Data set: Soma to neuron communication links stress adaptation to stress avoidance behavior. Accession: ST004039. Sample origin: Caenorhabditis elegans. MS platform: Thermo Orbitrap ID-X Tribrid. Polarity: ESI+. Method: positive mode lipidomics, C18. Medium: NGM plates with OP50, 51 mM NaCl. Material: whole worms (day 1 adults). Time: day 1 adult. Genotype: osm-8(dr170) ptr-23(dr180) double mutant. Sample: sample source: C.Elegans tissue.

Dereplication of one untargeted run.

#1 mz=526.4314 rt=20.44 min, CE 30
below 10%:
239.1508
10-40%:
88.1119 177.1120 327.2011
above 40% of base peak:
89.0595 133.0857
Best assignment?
Ion formula C27H60NO8+; adduct and structure open. Estimated probability 0.99.
Peaks: 327.2011 = C14H31O8+

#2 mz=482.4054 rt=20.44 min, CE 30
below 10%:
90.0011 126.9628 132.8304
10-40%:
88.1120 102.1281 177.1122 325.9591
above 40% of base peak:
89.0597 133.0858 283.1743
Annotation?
Ion C25H56NO7+, likely [M+NH4]+ of C25H52O7; structure open. Likely class: Organooxygen compounds. Estimated probability 0.93.
Structure candidates for C25H52O7 [M+NH4]+, most likely first: CCCCCCCCCCCCCOCCOCCOCCOCCOCCOCCO: 28%; CCCCCCCCCCCC(C)OCCOCCOCCOCCOCCOCCO (in silico): 6%; other: 66%
Peaks: 283.1743 = C12H27O7+

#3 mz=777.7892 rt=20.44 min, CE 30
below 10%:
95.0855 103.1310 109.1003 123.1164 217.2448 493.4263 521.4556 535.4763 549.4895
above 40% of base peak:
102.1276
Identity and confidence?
Unknown.

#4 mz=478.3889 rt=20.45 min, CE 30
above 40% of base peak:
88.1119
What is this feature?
Ion formula C29H52NO4+; adduct and structure open. Likely class: Steroids and steroid derivatives. Estimated probability 0.92.
Peaks: 88.1119 = C5H14N+

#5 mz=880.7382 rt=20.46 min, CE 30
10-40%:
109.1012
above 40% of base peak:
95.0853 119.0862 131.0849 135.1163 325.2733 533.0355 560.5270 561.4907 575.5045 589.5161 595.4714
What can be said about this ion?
Ion formula C56H98NO6+; adduct and structure open. Likely class: Glycerolipids. Estimated probability 1.00.
Peaks: 595.4714 = C39H63O4+; 575.5045 = C40H65NO+•; 561.4907 = C39H63NO+•; 325.2733 = C20H37O3+; 135.1163 = C10H15+; 131.0849 = C10H11+; 119.0862 = C9H11+; 109.1012 = C8H13+; 95.0853 = C7H11+

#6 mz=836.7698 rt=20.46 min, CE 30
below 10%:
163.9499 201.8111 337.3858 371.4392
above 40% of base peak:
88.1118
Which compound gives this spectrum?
Ion formula C52H102NO6+; adduct and structure open. Estimated probability 0.93.

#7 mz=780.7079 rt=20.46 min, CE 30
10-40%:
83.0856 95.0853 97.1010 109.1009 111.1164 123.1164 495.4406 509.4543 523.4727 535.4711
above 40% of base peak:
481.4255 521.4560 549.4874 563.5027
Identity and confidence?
Level 3: TG 45:1 | C48H90O6 | [M+NH4]+.
Peaks: 563.5027 = C36H67O4+; 549.4874 = C35H65O4+; 535.4711 = C34H63O4+; 523.4727 = C33H63O4+; 521.4560 = C33H61O4+; 509.4543 = C32H61O4+; 495.4406 = C31H59O4+; 481.4255 = C30H57O4+; 123.1164 = C9H15+; 111.1164 = C8H15+; 109.1009 = C8H13+; 97.1010 = C7H13+; 95.0853 = C7H11+; 83.0856 = C6H11+

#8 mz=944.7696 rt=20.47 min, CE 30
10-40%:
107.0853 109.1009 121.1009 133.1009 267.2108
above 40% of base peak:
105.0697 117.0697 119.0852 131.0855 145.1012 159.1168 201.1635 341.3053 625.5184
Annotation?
Lipid: TG 58:10 (C61H98O6, [M+NH4]+).
Peaks: 625.5184 = C41H69O4+; 341.3053 = C21H41O3+; 267.2108 = C20H27+; 201.1635 = C15H21+; 159.1168 = C12H15+; 145.1012 = C11H13+; 133.1009 = C10H13+; 131.0855 = C10H11+; 121.1009 = C9H13+; 119.0852 = C9H11+; 117.0697 = C9H9+; 109.1009 = C8H13+; 107.0853 = C8H11+; 105.0697 = C8H9+

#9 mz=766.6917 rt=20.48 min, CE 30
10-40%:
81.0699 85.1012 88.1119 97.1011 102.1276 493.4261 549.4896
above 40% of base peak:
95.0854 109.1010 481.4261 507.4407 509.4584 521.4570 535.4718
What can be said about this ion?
Ion formula C47H92NO6+; adduct and structure open. Likely class: Glycerolipids. Estimated probability 1.00.
Peaks: 535.4718 = C34H63O4+; 521.4570 = C33H61O4+; 507.4407 = C32H59O4+; 109.1010 = C8H13+; 97.1011 = C7H13+; 95.0854 = C7H11+; 85.1012 = C6H13+; 81.0699 = C6H9+

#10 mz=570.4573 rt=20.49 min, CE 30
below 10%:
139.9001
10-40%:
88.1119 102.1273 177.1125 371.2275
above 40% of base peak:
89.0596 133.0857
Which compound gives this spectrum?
Ion C29H64NO9+, likely [M+NH4]+ of C29H60O9; structure open. Estimated probability 0.94.
Structure candidates for C29H60O9 [M+NH4]+, most likely first: CCCCCCCCCCCC(C)OCCOCCOCCOCCOCCOCCOCCOCCO: 26%; CCCCCCCCCCCCCOCCOCCOCCOCCOCCOCCOCCOCCO: 14%; CCCCCCCCCCC(CC)OCCOCCOCCOCCOCCOCCOCCOCCO (in silico): 4%; CCCCCCC(CCCCCC)OCCOCCOCCOCCOCCOCCOCCOCCO (in silico): 3%; other: 53%
Peaks: 371.2275 = C16H35O9+; 177.1125 = C8H17O4+; 133.0857 = C6H13O3+; 89.0596 = C4H9O2+

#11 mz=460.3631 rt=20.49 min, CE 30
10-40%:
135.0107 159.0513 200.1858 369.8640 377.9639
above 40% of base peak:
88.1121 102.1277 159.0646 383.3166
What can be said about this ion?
Ion formula C25H50NO6+; adduct and structure open. Estimated probability 0.96.
Peaks: 159.0646 = C7H11O4+

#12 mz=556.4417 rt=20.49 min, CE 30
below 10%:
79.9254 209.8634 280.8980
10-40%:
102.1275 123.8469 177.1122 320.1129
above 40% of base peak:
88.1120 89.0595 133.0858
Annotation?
Ion formula C28H62NO9+; adduct and structure open. Likely class: Organooxygen compounds. Estimated probability 1.00.
Peaks: 177.1122 = C8H17O4+; 133.0858 = C6H13O3+; 89.0595 = C4H9O2+

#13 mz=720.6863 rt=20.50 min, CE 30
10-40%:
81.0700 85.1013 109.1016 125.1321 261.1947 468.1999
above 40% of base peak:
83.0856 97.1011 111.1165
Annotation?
Ion formula C46H90NO4+; adduct and structure open. Estimated probability 0.95.
Peaks: 125.1321 = C9H17+; 111.1165 = C8H15+; 109.1016 = C8H13+; 97.1011 = C7H13+; 85.1013 = C6H13+; 83.0856 = C6H11+; 81.0700 = C6H9+

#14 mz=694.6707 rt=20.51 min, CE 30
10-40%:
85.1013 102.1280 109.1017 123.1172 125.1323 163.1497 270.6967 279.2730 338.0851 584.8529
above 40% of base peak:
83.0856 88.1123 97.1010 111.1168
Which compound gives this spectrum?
Ion formula C44H88NO4+; adduct and structure open. Estimated probability 0.99.
Peaks: 125.1323 = C9H17+; 123.1172 = C9H15+; 111.1168 = C8H15+; 109.1017 = C8H13+; 97.1010 = C7H13+; 85.1013 = C6H13+; 83.0856 = C6H11+

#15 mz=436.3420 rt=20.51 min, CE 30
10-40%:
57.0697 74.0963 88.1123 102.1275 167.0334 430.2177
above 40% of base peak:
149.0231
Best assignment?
Ion formula C26H46NO4+; adduct and structure open. Likely class: Benzene and substituted derivatives. Estimated probability 1.00.
Peaks: 167.0334 = C8H7O4+; 149.0231 = C8H5O3+; 57.0697 = C4H9+

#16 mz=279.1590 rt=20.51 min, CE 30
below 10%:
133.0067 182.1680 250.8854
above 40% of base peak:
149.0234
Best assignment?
Ion formula C16H23O4+; adduct and structure open. Likely class: Benzene and substituted derivatives. Estimated probability 0.97.
Structure candidates for C16H22O4 [M+H]+, most likely first: Dibutyl phthalate, CCCCOC(=O)c1ccccc1C(=O)OCCCC: 26%; Octyl hydrogen phthalate, CCCCCCCCOC(=O)c1ccccc1C(=O)O: 6%; Diisobutyl phthalate, CC(C)COC(=O)c1ccccc1C(=O)OCC(C)C: 5%; MEHP, CCCCC(CC)COC(=O)c1ccccc1C(=O)O: 4%; other: 59%
Peaks: 149.0234 = C8H5O3+

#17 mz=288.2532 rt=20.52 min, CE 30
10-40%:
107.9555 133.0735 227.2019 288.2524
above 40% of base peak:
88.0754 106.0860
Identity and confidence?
[M+H]+ of C16H33NO3: Lauryl diethanolamide, CCCCCCCCCCCC(=O)N(CCO)CCO, or an isomer much like it. Likely class: Fatty Acyls. Estimated probability 0.99.
Structure candidates for C16H33NO3 [M+H]+, most likely first: Lauryl diethanolamide, CCCCCCCCCCCC(=O)N(CCO)CCO: 16%; other: 84%
Peaks: 288.2524 = C16H34NO3+ (precursor); 106.0860 = C4H12NO2+; 88.0754 = C4H10NO+

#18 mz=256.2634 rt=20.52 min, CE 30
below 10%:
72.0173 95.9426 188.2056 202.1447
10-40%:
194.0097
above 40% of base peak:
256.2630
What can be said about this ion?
Unassigned.

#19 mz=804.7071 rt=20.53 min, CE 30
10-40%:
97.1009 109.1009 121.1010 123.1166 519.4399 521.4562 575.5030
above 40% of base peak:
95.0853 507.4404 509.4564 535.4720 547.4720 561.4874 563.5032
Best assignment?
[M+NH4]+ of TG 47:3, C50H90O6 (rule-based lipid annotation).
Peaks: 575.5030 = C37H67O4+; 563.5032 = C36H67O4+; 561.4874 = C36H65O4+; 547.4720 = C35H63O4+; 535.4720 = C34H63O4+; 521.4562 = C33H61O4+; 519.4399 = C33H59O4+; 509.4564 = C32H61O4+; 507.4404 = C32H59O4+; 123.1166 = C9H15+; 121.1010 = C9H13+; 109.1009 = C8H13+; 97.1009 = C7H13+; 95.0853 = C7H11+

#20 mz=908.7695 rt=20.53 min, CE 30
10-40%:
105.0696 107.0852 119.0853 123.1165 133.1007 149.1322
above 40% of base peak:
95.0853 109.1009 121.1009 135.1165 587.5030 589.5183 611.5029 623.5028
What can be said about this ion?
triacylglycerol; TG 55:7; C58H98O6; [M+NH4]+.
Peaks: 623.5028 = C41H67O4+; 611.5029 = C40H67O4+; 589.5183 = C38H69O4+; 587.5030 = C38H67O4+; 149.1322 = C11H17+; 135.1165 = C10H15+; 133.1007 = C10H13+; 123.1165 = C9H15+; 121.1009 = C9H13+; 119.0853 = C9H11+; 109.1009 = C8H13+; 107.0852 = C8H11+; 105.0696 = C8H9+; 95.0853 = C7H11+

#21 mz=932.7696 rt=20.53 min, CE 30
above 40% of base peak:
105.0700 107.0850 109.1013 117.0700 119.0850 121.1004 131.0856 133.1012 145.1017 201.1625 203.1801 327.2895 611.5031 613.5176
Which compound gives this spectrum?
Ion formula C60H102NO6+; adduct and structure open. Likely class: Glycerolipids. Estimated probability 0.99.
Peaks: 613.5176 = C40H69O4+; 611.5031 = C40H67O4+; 327.2895 = C20H39O3+; 201.1625 = C15H21+; 145.1017 = C11H13+; 133.1012 = C10H13+; 131.0856 = C10H11+; 121.1004 = C9H13+; 119.0850 = C9H11+; 117.0700 = C9H9+; 109.1013 = C8H13+; 107.0850 = C8H11+; 105.0700 = C8H9+

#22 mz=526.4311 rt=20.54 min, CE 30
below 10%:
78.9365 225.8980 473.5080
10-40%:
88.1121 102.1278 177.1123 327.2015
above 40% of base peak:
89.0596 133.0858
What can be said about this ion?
Ion formula C27H60NO8+; adduct and structure open. Likely class: Organooxygen compounds. Estimated probability 0.99.
Peaks: 327.2015 = C14H31O8+

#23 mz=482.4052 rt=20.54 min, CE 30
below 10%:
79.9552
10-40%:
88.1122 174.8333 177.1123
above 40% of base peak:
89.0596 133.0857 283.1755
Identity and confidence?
Ion formula C25H56NO7+; adduct and structure open. Likely class: Organooxygen compounds. Estimated probability 0.98.
Peaks: 283.1755 = C12H27O7+

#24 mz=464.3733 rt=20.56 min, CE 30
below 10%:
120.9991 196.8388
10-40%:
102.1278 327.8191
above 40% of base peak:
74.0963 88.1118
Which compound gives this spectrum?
Ion formula C28H50NO4+; adduct and structure open. Estimated probability 0.98.
Peaks: 102.1278 = C6H16N+; 88.1118 = C5H14N+; 74.0963 = C4H12N+

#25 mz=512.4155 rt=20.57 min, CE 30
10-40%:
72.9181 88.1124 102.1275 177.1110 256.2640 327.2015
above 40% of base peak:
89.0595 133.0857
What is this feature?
Ion C26H58NO8+, likely [M+NH4]+ of C26H54O8; structure open. Likely class: Organooxygen compounds. Estimated probability 0.94.
Structure candidates for C26H54O8 [M+NH4]+, most likely first: Dodecylheptaglycol, CCCCCCCCCCCCOCCOCCOCCOCCOCCOCCOCCO: 30%; CCCCCCCCCCC(C)OCCOCCOCCOCCOCCOCCOCCO (in silico): 5%; other: 65%
Peaks: 327.2015 = C14H31O8+; 256.2640 = C16H34NO+; 177.1110 = C8H17O4+; 133.0857 = C6H13O3+; 89.0595 = C4H9O2+

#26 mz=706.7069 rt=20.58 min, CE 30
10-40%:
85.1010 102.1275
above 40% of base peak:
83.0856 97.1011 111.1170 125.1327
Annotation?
Ion formula C46H92NO3+; adduct and structure open. Estimated probability 0.99.
Peaks: 125.1327 = C9H17+; 111.1170 = C8H15+; 97.1011 = C7H13+; 85.1010 = C6H13+; 83.0856 = C6H11+

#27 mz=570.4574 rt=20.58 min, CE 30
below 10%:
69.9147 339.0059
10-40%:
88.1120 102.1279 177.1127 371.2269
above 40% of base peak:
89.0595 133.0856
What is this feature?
Ion formula C29H64NO9+; adduct and structure open. Likely class: Organooxygen compounds. Estimated probability 0.97.
Peaks: 371.2269 = C16H35O9+; 177.1127 = C8H17O4+; 133.0856 = C6H13O3+; 89.0595 = C4H9O2+

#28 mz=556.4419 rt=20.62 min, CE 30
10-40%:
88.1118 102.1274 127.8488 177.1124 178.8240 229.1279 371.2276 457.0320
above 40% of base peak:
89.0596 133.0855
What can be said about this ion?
Ion formula C28H62NO9+; adduct and structure open. Likely class: Organooxygen compounds. Estimated probability 1.00.
Peaks: 371.2276 = C16H35O9+; 177.1124 = C8H17O4+; 133.0855 = C6H13O3+; 89.0596 = C4H9O2+

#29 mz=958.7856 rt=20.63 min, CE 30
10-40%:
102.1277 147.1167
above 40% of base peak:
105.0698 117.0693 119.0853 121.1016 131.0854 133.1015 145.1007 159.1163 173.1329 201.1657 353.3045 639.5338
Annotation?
Ion formula C62H104NO6+; adduct and structure open. Likely class: Glycerolipids. Estimated probability 0.99.
Peaks: 639.5338 = C42H71O4+; 353.3045 = C22H41O3+; 173.1329 = C13H17+; 159.1163 = C12H15+; 147.1167 = C11H15+; 145.1007 = C11H13+; 133.1015 = C10H13+; 131.0854 = C10H11+; 121.1016 = C9H13+; 119.0853 = C9H11+; 117.0693 = C9H9+; 105.0698 = C8H9+

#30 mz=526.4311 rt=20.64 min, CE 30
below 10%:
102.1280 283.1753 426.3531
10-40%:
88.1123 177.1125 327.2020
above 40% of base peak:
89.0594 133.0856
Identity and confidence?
Ion formula C27H60NO8+; adduct and structure open. Likely class: Organooxygen compounds. Estimated probability 0.99.
Peaks: 283.1753 = C12H27O7+
